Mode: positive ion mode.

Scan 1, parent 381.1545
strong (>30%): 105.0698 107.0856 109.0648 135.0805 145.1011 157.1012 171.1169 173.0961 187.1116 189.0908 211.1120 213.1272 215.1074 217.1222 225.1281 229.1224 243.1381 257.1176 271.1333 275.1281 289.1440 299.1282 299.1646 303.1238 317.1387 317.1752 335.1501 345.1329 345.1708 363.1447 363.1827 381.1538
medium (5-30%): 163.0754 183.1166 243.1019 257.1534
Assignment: Likely formula C19H24O8 ([M+H]+, ion C19H25O8+). Retention 318 s.
Annotated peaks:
  105.0698 C8H9+
  107.0856 C8H11+
  109.0648 C7H9O+
  135.0805 C9H11O+
  157.1012 C12H13+
  163.0754 C10H11O2+
  171.1169 C13H15+
  173.0961 C12H13O+
  183.1166 C14H15+
  187.1116 C13H15O+
  189.0908 C12H13O2+
  211.1120 C15H15O+
  213.1272 C15H17O+
  215.1074 C14H15O2+
  217.1222 C14H17O2+
  225.1281 C16H17O+
  229.1224 C15H17O2+
  243.1019 C15H15O3+
  243.1381 C16H19O2+
  257.1176 C16H17O3+
  257.1534 C17H21O2+
  271.1333 C17H19O3+
  275.1281 C16H19O4+
  289.1440 C17H21O4+
  299.1282 C18H19O4+
  303.1238 C17H19O5+
  317.1387 C18H21O5+
  335.1501 C18H23O6+
  345.1329 C19H21O6+
  363.1447 C19H23O7+
  381.1538 precursor

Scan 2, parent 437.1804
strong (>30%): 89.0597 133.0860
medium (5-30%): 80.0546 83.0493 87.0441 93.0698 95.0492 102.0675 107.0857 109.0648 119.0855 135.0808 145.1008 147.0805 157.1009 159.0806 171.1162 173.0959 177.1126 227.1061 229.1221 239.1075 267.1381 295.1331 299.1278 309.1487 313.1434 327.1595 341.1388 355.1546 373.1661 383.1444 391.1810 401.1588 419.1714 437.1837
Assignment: Likely formula C22H28O9 ([M+H]+, ion C22H29O9+). Retention 319 s.
Annotated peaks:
  83.0493 C5H7O+
  87.0441 C4H7O2+
  89.0597 C4H9O2+
  93.0698 C7H9+
  95.0492 C6H7O+
  107.0857 C8H11+
  109.0648 C7H9O+
  119.0855 C9H11+
  135.0808 C9H11O+
  147.0805 C10H11O+
  157.1009 C12H13+
  159.0806 C11H11O+
  171.1162 C13H15+
  173.0959 C12H13O+
  177.1126 C8H17O4+
  227.1061 C15H15O2+
  229.1221 C15H17O2+
  239.1075 C16H15O2+
  267.1381 C18H19O2+
  295.1331 C19H19O3+
  299.1278 C18H19O4+
  309.1487 C20H21O3+
  313.1434 C19H21O4+
  327.1595 C20H23O4+
  341.1388 C20H21O5+
  355.1546 C21H23O5+
  401.1588 C22H25O7+
  419.1714 C22H27O8+
  437.1837 precursor

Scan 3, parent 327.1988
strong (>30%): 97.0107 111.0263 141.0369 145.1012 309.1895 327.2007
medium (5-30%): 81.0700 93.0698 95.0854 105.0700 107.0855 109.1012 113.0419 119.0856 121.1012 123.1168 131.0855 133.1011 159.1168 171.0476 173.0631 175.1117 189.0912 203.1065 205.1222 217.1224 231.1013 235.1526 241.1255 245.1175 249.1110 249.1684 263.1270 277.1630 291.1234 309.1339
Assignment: The ion is C18H31O3S+. Retention 323 s.
Annotated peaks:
  81.0700 C6H9+
  93.0698 C7H9+
  95.0854 C7H11+
  97.0107 C5H5S+
  105.0700 C8H9+
  107.0855 C8H11+
  109.1012 C8H13+
  111.0263 C6H7S+
  113.0419 C6H9S+
  119.0856 C9H11+
  121.1012 C9H13+
  123.1168 C9H15+
  131.0855 C10H11+
  141.0369 C7H9OS+
  159.1168 C12H15+
  171.0476 C8H11O2S+
  173.0631 C8H13O2S+
  175.1117 C12H15O+
  205.1222 C13H17O2+
  235.1526 C15H23S+
  241.1255 C13H21O2S+
  277.1630 C17H25OS+
  327.2007 precursor

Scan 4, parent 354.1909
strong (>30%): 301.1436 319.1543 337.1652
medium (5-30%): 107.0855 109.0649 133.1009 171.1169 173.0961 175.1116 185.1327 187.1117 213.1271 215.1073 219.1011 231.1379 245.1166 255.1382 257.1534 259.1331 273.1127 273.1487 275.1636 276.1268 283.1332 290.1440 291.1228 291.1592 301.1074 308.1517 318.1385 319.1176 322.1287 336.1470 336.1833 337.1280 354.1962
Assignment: The ion is C18H28NO6+. Retention 323 s.
Annotated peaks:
  107.0855 C8H11+
  109.0649 C7H9O+
  171.1169 C13H15+
  173.0961 C12H13O+
  175.1116 C12H15O+
  185.1327 C14H17+
  187.1117 C13H15O+
  213.1271 C15H17O+
  219.1011 C13H15O3+
  231.1379 C15H19O2+
  245.1166 C15H17O3+
  255.1382 C17H19O2+
  257.1534 C17H21O2+
  259.1331 C16H19O3+
  273.1127 C16H17O4+
  273.1487 C17H21O3+
  275.1636 C17H23O3+
  283.1332 C18H19O3+
  291.1228 C16H19O5+
  291.1592 C17H23O4+
  301.1436 C18H21O4+
  319.1543 C18H23O5+
  337.1652 C18H25O6+

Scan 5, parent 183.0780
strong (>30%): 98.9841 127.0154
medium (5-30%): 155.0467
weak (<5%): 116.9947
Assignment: Triethyl phosphate, CCOP(=O)(OCC)OCC; C6H15O4P, [M+H]+. No standard was run. Retention 324 s.
Annotated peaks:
  98.9841 H4O4P+
  127.0154 C2H8O4P+
  155.0467 C4H12O4P+
Structure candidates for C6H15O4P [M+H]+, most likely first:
  Triethyl phosphate, CCOP(=O)(OCC)OCC (98%)
  other (2%)

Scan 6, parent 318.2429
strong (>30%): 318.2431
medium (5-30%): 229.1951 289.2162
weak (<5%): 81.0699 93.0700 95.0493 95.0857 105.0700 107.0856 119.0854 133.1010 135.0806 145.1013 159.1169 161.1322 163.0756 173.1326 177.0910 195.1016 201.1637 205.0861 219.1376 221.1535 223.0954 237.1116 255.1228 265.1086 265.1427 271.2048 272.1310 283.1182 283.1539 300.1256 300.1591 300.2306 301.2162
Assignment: The ion is C20H32NO2+. Retention 326 s.
Annotated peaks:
  81.0699 C6H9+
  93.0700 C7H9+
  95.0493 C6H7O+
  95.0857 C7H11+
  105.0700 C8H9+
  107.0856 C8H11+
  119.0854 C9H11+
  135.0806 C9H11O+
  159.1169 C12H15+
  161.1322 C12H17+
  163.0756 C10H11O2+
  173.1326 C13H17+
  177.0910 C11H13O2+
  201.1637 C15H21+
  219.1376 C14H19O2+
  221.1535 C14H21O2+
  229.1951 C17H25+
  289.2162 C19H29O2+
  301.2162 C20H29O2+
  318.2431 precursor

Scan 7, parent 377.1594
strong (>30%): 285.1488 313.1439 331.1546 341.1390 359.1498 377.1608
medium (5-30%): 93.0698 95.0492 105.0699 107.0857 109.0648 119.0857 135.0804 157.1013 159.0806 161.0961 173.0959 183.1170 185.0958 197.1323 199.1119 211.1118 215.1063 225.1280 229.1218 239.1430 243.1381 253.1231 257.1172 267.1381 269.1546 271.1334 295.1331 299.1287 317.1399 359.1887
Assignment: The ion is C20H25O7+. Retention 328 s.
Annotated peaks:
  93.0698 C7H9+
  95.0492 C6H7O+
  105.0699 C8H9+
  107.0857 C8H11+
  109.0648 C7H9O+
  119.0857 C9H11+
  135.0804 C9H11O+
  157.1013 C12H13+
  159.0806 C11H11O+
  161.0961 C11H13O+
  173.0959 C12H13O+
  183.1170 C14H15+
  185.0958 C13H13O+
  197.1323 C15H17+
  199.1119 C14H15O+
  211.1118 C15H15O+
  215.1063 C14H15O2+
  225.1280 C16H17O+
  229.1218 C15H17O2+
  239.1430 C17H19O+
  243.1381 C16H19O2+
  253.1231 C17H17O2+
  257.1172 C16H17O3+
  267.1381 C18H19O2+
  269.1546 C18H21O2+
  271.1334 C17H19O3+
  285.1488 C18H21O3+
  295.1331 C19H19O3+
  299.1287 C18H19O4+
  313.1439 C19H21O4+
  331.1546 C19H23O5+
  341.1390 C20H21O5+
  359.1498 C20H23O6+
  377.1608 precursor

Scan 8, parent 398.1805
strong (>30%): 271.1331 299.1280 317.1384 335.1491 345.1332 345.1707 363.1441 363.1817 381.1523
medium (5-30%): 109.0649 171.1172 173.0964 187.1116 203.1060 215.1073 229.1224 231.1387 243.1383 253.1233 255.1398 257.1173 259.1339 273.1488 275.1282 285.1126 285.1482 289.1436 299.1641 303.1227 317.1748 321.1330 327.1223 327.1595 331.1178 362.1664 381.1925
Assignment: Likely formula C19H24O8 ([M+NH4]+, ion C19H28NO8+). Retention 329 s.
Annotated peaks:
  109.0649 C7H9O+
  171.1172 C13H15+
  173.0964 C12H13O+
  187.1116 C13H15O+
  203.1060 C13H15O2+
  215.1073 C14H15O2+
  229.1224 C15H17O2+
  231.1387 C15H19O2+
  243.1383 C16H19O2+
  253.1233 C17H17O2+
  257.1173 C16H17O3+
  259.1339 C16H19O3+
  271.1331 C17H19O3+
  273.1488 C17H21O3+
  275.1282 C16H19O4+
  285.1126 C17H17O4+
  285.1482 C18H21O3+
  289.1436 C17H21O4+
  299.1280 C18H19O4+
  303.1227 C17H19O5+
  317.1384 C18H21O5+
  321.1330 C17H21O6+
  327.1223 C19H19O5+
  331.1178 C18H19O6+
  335.1491 C18H23O6+
  345.1332 C19H21O6+
  363.1441 C19H23O7+

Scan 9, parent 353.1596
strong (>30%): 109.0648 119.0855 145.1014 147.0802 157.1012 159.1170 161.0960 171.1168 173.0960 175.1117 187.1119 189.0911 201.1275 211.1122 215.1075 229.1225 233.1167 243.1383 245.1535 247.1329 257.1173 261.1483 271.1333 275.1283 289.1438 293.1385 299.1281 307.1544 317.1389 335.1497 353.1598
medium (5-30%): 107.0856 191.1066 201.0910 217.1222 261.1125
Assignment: The ion is C18H25O7+. Retention 329 s.
Annotated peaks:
  107.0856 C8H11+
  109.0648 C7H9O+
  119.0855 C9H11+
  147.0802 C10H11O+
  157.1012 C12H13+
  159.1170 C12H15+
  161.0960 C11H13O+
  171.1168 C13H15+
  173.0960 C12H13O+
  175.1117 C12H15O+
  187.1119 C13H15O+
  189.0911 C12H13O2+
  191.1066 C12H15O2+
  201.0910 C13H13O2+
  201.1275 C14H17O+
  211.1122 C15H15O+
  215.1075 C14H15O2+
  217.1222 C14H17O2+
  229.1225 C15H17O2+
  233.1167 C14H17O3+
  243.1383 C16H19O2+
  245.1535 C16H21O2+
  247.1329 C15H19O3+
  257.1173 C16H17O3+
  261.1125 C15H17O4+
  261.1483 C16H21O3+
  271.1333 C17H19O3+
  275.1283 C16H19O4+
  289.1438 C17H21O4+
  293.1385 C16H21O5+
  299.1281 C18H19O4+
  307.1544 C17H23O5+
  317.1389 C18H21O5+
  335.1497 C18H23O6+
  353.1598 precursor

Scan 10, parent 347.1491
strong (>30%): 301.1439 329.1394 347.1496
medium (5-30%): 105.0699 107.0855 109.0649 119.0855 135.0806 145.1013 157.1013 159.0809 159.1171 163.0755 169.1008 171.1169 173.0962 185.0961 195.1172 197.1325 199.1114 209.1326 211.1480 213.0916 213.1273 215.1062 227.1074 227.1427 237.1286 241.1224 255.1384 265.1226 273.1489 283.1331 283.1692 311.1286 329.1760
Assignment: The ion is C19H23O6+. Retention 330 s.
Annotated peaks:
  105.0699 C8H9+
  107.0855 C8H11+
  109.0649 C7H9O+
  119.0855 C9H11+
  135.0806 C9H11O+
  157.1013 C12H13+
  159.0809 C11H11O+
  159.1171 C12H15+
  163.0755 C10H11O2+
  169.1008 C13H13+
  171.1169 C13H15+
  173.0962 C12H13O+
  185.0961 C13H13O+
  195.1172 C15H15+
  197.1325 C15H17+
  199.1114 C14H15O+
  209.1326 C16H17+
  211.1480 C16H19+
  213.0916 C14H13O2+
  213.1273 C15H17O+
  215.1062 C14H15O2+
  227.1074 C15H15O2+
  227.1427 C16H19O+
  241.1224 C16H17O2+
  255.1384 C17H19O2+
  265.1226 C18H17O2+
  273.1489 C17H21O3+
  283.1331 C18H19O3+
  301.1439 C18H21O4+
  311.1286 C19H19O4+
  329.1394 C19H21O5+
  347.1496 precursor

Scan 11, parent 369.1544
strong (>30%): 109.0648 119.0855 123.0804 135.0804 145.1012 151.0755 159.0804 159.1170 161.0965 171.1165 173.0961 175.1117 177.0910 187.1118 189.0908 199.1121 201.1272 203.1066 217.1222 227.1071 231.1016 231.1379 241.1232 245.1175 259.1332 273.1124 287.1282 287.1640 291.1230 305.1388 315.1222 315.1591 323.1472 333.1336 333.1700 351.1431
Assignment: Likely formula C18H24O8 ([M+H]+, ion C18H25O8+). Retention 331 s.
Annotated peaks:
  109.0648 C7H9O+
  119.0855 C9H11+
  123.0804 C8H11O+
  135.0804 C9H11O+
  151.0755 C9H11O2+
  159.0804 C11H11O+
  159.1170 C12H15+
  161.0965 C11H13O+
  171.1165 C13H15+
  173.0961 C12H13O+
  175.1117 C12H15O+
  177.0910 C11H13O2+
  187.1118 C13H15O+
  189.0908 C12H13O2+
  199.1121 C14H15O+
  201.1272 C14H17O+
  203.1066 C13H15O2+
  217.1222 C14H17O2+
  227.1071 C15H15O2+
  231.1016 C14H15O3+
  231.1379 C15H19O2+
  241.1232 C16H17O2+
  245.1175 C15H17O3+
  259.1332 C16H19O3+
  273.1124 C16H17O4+
  287.1282 C17H19O4+
  291.1230 C16H19O5+
  305.1388 C17H21O5+
  315.1222 C18H19O5+
  333.1336 C18H21O6+
  351.1431 C18H23O7+

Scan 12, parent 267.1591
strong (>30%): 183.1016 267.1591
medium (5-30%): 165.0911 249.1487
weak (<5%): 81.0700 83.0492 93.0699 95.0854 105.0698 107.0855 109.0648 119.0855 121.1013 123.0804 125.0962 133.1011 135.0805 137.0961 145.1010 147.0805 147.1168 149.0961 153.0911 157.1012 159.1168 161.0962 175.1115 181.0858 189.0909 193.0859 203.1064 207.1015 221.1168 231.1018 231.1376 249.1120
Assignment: The ion is C15H23O4+. Retention 332 s.
Annotated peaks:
  119.0855 C9H11+
  137.0961 C9H13O+
  153.0911 C9H13O2+
  161.0962 C11H13O+
  165.0911 C10H13O2+
  181.0858 C10H13O3+
  183.1016 C10H15O3+
  193.0859 C11H13O3+
  203.1064 C13H15O2+
  221.1168 C13H17O3+
  249.1487 C15H21O3+
  267.1591 precursor

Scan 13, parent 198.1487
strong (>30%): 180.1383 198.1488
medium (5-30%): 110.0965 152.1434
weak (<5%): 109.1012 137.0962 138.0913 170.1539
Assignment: The ion is C11H20NO2+. Retention 332 s.
Annotated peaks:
  109.1012 C8H13+
  110.0965 C7H12N+
  138.0913 C8H12NO+
  152.1434 C10H18N+
  170.1539 C10H20NO+
  180.1383 C11H18NO+
  198.1488 precursor

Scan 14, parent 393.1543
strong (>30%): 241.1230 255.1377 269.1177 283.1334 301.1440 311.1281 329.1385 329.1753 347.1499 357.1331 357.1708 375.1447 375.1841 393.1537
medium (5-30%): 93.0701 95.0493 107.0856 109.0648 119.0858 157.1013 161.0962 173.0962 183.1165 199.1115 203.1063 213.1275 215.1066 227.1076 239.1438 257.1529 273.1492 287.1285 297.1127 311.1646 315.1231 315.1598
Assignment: The ion is C20H25O8+. Retention 334 s.
Annotated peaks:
  93.0701 C7H9+
  95.0493 C6H7O+
  107.0856 C8H11+
  109.0648 C7H9O+
  119.0858 C9H11+
  157.1013 C12H13+
  161.0962 C11H13O+
  173.0962 C12H13O+
  183.1165 C14H15+
  199.1115 C14H15O+
  203.1063 C13H15O2+
  213.1275 C15H17O+
  215.1066 C14H15O2+
  227.1076 C15H15O2+
  239.1438 C17H19O+
  241.1230 C16H17O2+
  255.1377 C17H19O2+
  257.1529 C17H21O2+
  269.1177 C17H17O3+
  273.1492 C17H21O3+
  283.1334 C18H19O3+
  287.1285 C17H19O4+
  297.1127 C18H17O4+
  301.1440 C18H21O4+
  311.1281 C19H19O4+
  315.1231 C18H19O5+
  315.1598 C19H23O4+
  329.1385 C19H21O5+
  347.1499 C19H23O6+
  357.1331 C20H21O6+
  375.1447 C20H23O7+
  393.1537 precursor

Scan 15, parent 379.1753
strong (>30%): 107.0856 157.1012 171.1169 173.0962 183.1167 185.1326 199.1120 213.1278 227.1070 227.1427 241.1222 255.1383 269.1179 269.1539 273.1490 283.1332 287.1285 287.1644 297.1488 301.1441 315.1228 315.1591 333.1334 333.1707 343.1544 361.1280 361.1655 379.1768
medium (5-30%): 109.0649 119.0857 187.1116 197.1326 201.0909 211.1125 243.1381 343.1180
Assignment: Likely formula C20H26O7 ([M+H]+, ion C20H27O7+). Retention 334 s.
Annotated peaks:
  107.0856 C8H11+
  109.0649 C7H9O+
  119.0857 C9H11+
  157.1012 C12H13+
  171.1169 C13H15+
  173.0962 C12H13O+
  183.1167 C14H15+
  185.1326 C14H17+
  187.1116 C13H15O+
  197.1326 C15H17+
  199.1120 C14H15O+
  201.0909 C13H13O2+
  211.1125 C15H15O+
  213.1278 C15H17O+
  227.1070 C15H15O2+
  227.1427 C16H19O+
  241.1222 C16H17O2+
  243.1381 C16H19O2+
  255.1383 C17H19O2+
  269.1179 C17H17O3+
  269.1539 C18H21O2+
  273.1490 C17H21O3+
  283.1332 C18H19O3+
  287.1285 C17H19O4+
  287.1644 C18H23O3+
  297.1488 C19H21O3+
  301.1441 C18H21O4+
  315.1228 C18H19O5+
  315.1591 C19H23O4+
  333.1334 C18H21O6+
  333.1707 C19H25O5+
  343.1544 C20H23O5+
  361.1655 C20H25O6+
  379.1768 precursor

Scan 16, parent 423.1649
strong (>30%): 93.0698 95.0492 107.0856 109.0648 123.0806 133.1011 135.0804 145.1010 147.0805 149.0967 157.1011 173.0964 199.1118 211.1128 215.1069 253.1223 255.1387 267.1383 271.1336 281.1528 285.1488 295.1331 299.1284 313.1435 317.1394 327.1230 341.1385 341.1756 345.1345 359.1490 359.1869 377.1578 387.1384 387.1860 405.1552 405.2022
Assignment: No confident match or formula. Retention 335 s.

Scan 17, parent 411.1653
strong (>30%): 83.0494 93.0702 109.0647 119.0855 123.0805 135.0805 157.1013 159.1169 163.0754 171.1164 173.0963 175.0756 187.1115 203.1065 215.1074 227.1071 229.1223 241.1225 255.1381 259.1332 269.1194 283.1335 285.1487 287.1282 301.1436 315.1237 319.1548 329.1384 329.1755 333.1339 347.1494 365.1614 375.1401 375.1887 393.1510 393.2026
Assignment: No confident match or formula. Retention 335 s.

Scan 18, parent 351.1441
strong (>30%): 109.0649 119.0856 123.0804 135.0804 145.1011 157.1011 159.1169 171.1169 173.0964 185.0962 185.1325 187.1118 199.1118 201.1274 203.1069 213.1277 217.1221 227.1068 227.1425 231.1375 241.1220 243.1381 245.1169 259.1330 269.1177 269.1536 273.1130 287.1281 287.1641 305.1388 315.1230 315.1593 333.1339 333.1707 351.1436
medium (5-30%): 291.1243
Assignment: Likely formula C18H22O7 ([M+H]+, ion C18H23O7+). Retention 336 s.
Annotated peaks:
  109.0649 C7H9O+
  119.0856 C9H11+
  123.0804 C8H11O+
  135.0804 C9H11O+
  157.1011 C12H13+
  159.1169 C12H15+
  171.1169 C13H15+
  173.0964 C12H13O+
  185.0962 C13H13O+
  185.1325 C14H17+
  187.1118 C13H15O+
  199.1118 C14H15O+
  201.1274 C14H17O+
  203.1069 C13H15O2+
  213.1277 C15H17O+
  217.1221 C14H17O2+
  227.1068 C15H15O2+
  227.1425 C16H19O+
  231.1375 C15H19O2+
  241.1220 C16H17O2+
  243.1381 C16H19O2+
  245.1169 C15H17O3+
  259.1330 C16H19O3+
  269.1177 C17H17O3+
  273.1130 C16H17O4+
  287.1281 C17H19O4+
  305.1388 C17H21O5+
  315.1230 C18H19O5+
  333.1339 C18H21O6+
  351.1436 precursor

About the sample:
Source given for the study: environmental samples
Mass spectrometer: Q Exactive
Extract: solid phase extraction (PPL), methanol
Material: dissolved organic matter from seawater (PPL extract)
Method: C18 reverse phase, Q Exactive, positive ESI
Data set: Lab ETNP 2017 and 2018
